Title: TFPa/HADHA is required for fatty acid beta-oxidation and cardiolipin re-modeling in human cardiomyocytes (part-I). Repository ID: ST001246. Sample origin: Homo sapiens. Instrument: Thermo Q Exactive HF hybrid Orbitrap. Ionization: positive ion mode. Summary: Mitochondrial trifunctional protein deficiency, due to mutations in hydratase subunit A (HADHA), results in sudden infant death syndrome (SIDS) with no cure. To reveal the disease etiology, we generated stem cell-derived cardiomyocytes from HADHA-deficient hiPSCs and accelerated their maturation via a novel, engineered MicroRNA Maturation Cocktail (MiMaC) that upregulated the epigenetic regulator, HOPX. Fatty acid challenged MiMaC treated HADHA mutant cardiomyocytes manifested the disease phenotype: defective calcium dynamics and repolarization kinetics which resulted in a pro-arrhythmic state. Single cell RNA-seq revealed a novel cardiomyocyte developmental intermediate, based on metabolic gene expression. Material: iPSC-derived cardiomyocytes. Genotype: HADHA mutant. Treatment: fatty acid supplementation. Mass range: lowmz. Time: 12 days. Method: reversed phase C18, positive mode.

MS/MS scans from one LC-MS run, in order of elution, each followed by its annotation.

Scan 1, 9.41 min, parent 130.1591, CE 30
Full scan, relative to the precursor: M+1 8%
130.159 = 100 C8H20N+ precursor; 88.112 = 49 C5H14N+ (loss of C3H6); 74.096 = 8 C4H12N+ (loss of C4H8)
-> Ion formula C8H20N+; adduct and structure open. Class: Organonitrogen compounds.

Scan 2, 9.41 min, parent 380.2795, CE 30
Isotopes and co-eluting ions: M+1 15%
213.164 = 5; 102.128 = 100 C6H16N+; 85.101 = 13 C6H13+
-> Ion formula C22H38NO4+; adduct and structure open.

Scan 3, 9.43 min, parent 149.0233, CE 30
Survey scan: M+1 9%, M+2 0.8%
149.023 = 100 C8H5O3+ precursor; 121.039 = 4; 121.028 = 23 C7H5O2+ (loss of CO); 111.044 = 2; 93.034 = 3 C6H5O+ (loss of C2O2)
-> Ion formula C8H5O3+; adduct and structure open.
